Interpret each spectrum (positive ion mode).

{"spectrum_id": "S1", "pepmass": 570.4589, "z": "1+", "data": [[553.4286,724,"C29H61O9+ (NH3 lost)"],[447.3462,367],[371.2274,1598,"C16H35O9+ (C13H29N lost)"],[221.1376,343,"C10H21O5+"],[177.1121,1986,"C8H17O4+"],[134.0893,334],[133.0859,6475,"C6H13O3+"],[89.0598,10000,"C4H9O2+"],[87.0441,356,"C4H7O2+"],[85.1013,1683,"C6H13+"]]}
Result: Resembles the [M+NH4]+ spectrum of Polidocanol (CCCCCCCCCCCCOCCOCCOCCOCCOCCOCCOCCOCCOCCO, m/z 600.4681); the precursor differs by -CH2O. So [M+NH4]+ of C29H60O9. The formula is firmer than the structure. Elutes at 153 s.

{"spectrum_id": "S2", "pepmass": 512.4162, "z": "1+", "data": [[496.3917,536],[495.3905,1106,"C26H55O8+ (NH3 lost)"],[327.2012,1541,"C14H31O8+ (C12H27N lost)"],[257.2477,640,"C16H33O2+"],[177.1123,2064,"C8H17O4+"],[133.0859,6030,"C6H13O3+"],[117.0911,1153,"C6H13O2+"],[90.9769,626],[89.0598,10000,"C4H9O2+"],[85.1013,1791,"C6H13+"]]}
Result: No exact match. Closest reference: Polidocanol, CCCCCCCCCCCCOCCOCCOCCOCCOCCOCCOCCOCCOCCO ([M+NH4]+ 600.4681), shifted by -88.0524 (-C4H8O2). So [M+NH4]+ of C26H54O8. The link is tentative. Elutes at 149 s.

{"spectrum_id": "S3", "pepmass": 349.2954, "z": "1+", "data": [[227.2006,2292],[195.1218,3162,"C8H19O5+ (C11H22 lost)"],[164.9302,610],[151.0962,2686,"C6H15O4+ (C13H26O lost)"],[150.8799,507],[133.0857,4287],[90.9767,3201],[89.0597,10000],[85.1011,1074,"C6H13+"],[80.9479,617]]}
Result: C19H41O5+; most likely C19H40O5 as [M+H]+. No structure assigned. Class: Organooxygen compounds. Estimated probability 0.95. Elutes at 144 s.
Ranked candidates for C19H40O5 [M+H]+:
0.30 2-[2-[2-(2-undecoxyethoxy)ethoxy]ethoxy]ethanol, CCCCCCCCCCCOCCOCCOCCOCCO
0.06 2-[2-[2-[2-(3-methyldecoxy)ethoxy]ethoxy]ethoxy]ethanol, CCCCCCCC(C)CCOCCOCCOCCOCCO
0.05 2-[2-[2-[2-(2-methyldecoxy)ethoxy]ethoxy]ethoxy]ethanol, CCCCCCCCC(C)COCCOCCOCCOCCO
0.04 2-[2-[2-[2-(9-methyldecoxy)ethoxy]ethoxy]ethoxy]ethanol, CC(C)CCCCCCCCOCCOCCOCCOCCO
0.03 2-[2-[2-[2-(4-methyldecoxy)ethoxy]ethoxy]ethoxy]ethanol, CCCCCCC(C)CCCOCCOCCOCCOCCO
0.52 none of these

{"spectrum_id": "S4", "pepmass": 322.2948, "z": "1+", "data": [[305.2686,1164,"C17H37O4+ (NH3 lost)"],[186.9120,688],[152.0997,404],[151.0966,10000,"C6H15O4+ (C11H25N lost)"],[133.0860,2218],[128.9534,363],[107.0703,394],[90.0631,332],[89.0598,8594],[85.1011,1077,"C6H13+"]]}
Result: C17H40NO4+; most likely C17H36O4 as [M+NH4]+. No structure assigned. Estimated probability 0.99. Elutes at 144 s.
Ranked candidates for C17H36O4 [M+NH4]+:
0.51 2-[2-(2-undecoxyethoxy)ethoxy]ethanol, CCCCCCCCCCCOCCOCCOCCO
0.07 2-[2-[2-(9-methyldecoxy)ethoxy]ethoxy]ethanol, CC(C)CCCCCCCCOCCOCCOCCO
0.42 none of these

{"spectrum_id": "S5", "pepmass": 424.3638, "z": "1+", "data": [[407.3368,2299,"C22H47O6+ (NH3 lost)"],[365.1919,1094],[239.1494,2991,"C10H23O6+ (C12H27N lost)"],[184.8888,686],[177.1118,873],[162.9977,762],[133.0860,5146],[90.9767,998],[89.0598,10000],[85.1013,1693,"C6H13+"]]}
Result: [M+NH4]+ of C22H46O6: Laureth-5, CCCCCCCCCCCCOCCOCCOCCOCCOCCO, or an isomer much like it. Class: Organooxygen compounds. Estimated probability 0.92. Elutes at 329 s.
Ranked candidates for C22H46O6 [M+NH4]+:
0.40 Laureth-5, CCCCCCCCCCCCOCCOCCOCCOCCOCCO
0.60 none of these

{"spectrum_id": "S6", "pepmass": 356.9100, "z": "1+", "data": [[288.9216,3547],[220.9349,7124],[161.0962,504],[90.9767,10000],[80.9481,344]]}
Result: No confident match or formula. Elutes at 282 s.

{"spectrum_id": "S7", "pepmass": 377.3263, "z": "1+", "data": [[337.1040,6899],[195.1228,4841,"C8H19O5+ (C13H26 lost)"],[184.8889,2128],[162.9978,762],[151.0967,1829,"C6H15O4+"],[133.0858,4766],[107.0706,748,"C4H11O3+"],[90.9766,1354],[89.0598,10000],[85.1012,2170,"C6H13+"]]}
Result: C21H45O5+; most likely C21H44O5 as [M+H]+. No structure assigned. Estimated probability 0.94. Elutes at 154 s.
Ranked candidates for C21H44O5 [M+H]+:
0.46 2-[2-[2-(2-tridecoxyethoxy)ethoxy]ethoxy]ethanol, CCCCCCCCCCCCCOCCOCCOCCOCCO
0.03 2-[2-[2-[2-(11-methyldodecoxy)ethoxy]ethoxy]ethoxy]ethanol, CC(C)CCCCCCCCCCOCCOCCOCCOCCO
0.51 none of these

{"spectrum_id": "S8", "pepmass": 228.2321, "z": "1+", "data": [[228.2323,10000,"C14H30NO+ (precursor)"],[209.1540,323],[151.1115,317],[127.1120,315,"C8H15O+ (C6H15N lost)"],[123.0800,692],[109.1011,1508,"C8H13+ (C6H17NO lost)"],[99.0801,330,"C6H11O+ (C8H19N lost)"],[97.1009,408,"C7H13+ (C7H17NO lost)"],[95.0856,413,"C7H11+ (C7H19NO lost)"],[83.0857,395,"C6H11+ (C8H19NO lost)"]]}
Result: Composition C14H30NO+; not identified further. Estimated probability 0.98. Elutes at 6 s.

{"spectrum_id": "S9", "pepmass": 528.4111, "z": "1+", "data": [[511.3847,1951,"C26H55O9+ (NH3 lost)"],[417.4413,498],[410.3765,616],[215.2208,467],[177.1129,1462,"C8H17O4+"],[133.0858,6519,"C6H13O3+"],[128.9539,585],[89.0598,10000,"C4H9O2+"],[85.1013,3137,"C6H13+"],[83.0857,443,"C6H11+"]]}
Result: C26H58NO9+; most likely C26H54O9 as [M+NH4]+. No structure assigned. Estimated probability 0.94. Elutes at 130 s.
Ranked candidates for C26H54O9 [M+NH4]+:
0.47 CCCCCCCCCCOCCOCCOCCOCCOCCOCCOCCOCCO
0.08 CC(C)CCCCCCCOCCOCCOCCOCCOCCOCCOCCOCCO
0.04 CCCCCC(CCC)COCCOCCOCCOCCOCCOCCOCCOCCO
0.41 none of these

{"spectrum_id": "S10", "pepmass": 542.4263, "z": "1+", "data": [[525.4040,711],[371.2273,1135,"C16H35O9+ (C11H25N lost)"],[287.2579,594],[200.9520,542],[177.1121,1637,"C8H17O4+"],[133.0859,6782,"C6H13O3+"],[90.0630,465],[89.0598,10000,"C4H9O2+"],[87.0441,564,"C4H7O2+"],[85.1013,2173,"C6H13+"]]}
Result: Level 3: related to the [M+NH4]+ ion of Polidocanol, CCCCCCCCCCCCOCCOCCOCCOCCOCCOCCOCCOCCOCCO, with -C3H6O (-58.0419 Da). So [M+NH4]+ of C27H56O9. The formula is firmer than the structure. Elutes at 142 s.

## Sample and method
Instrument: Q Exactive
This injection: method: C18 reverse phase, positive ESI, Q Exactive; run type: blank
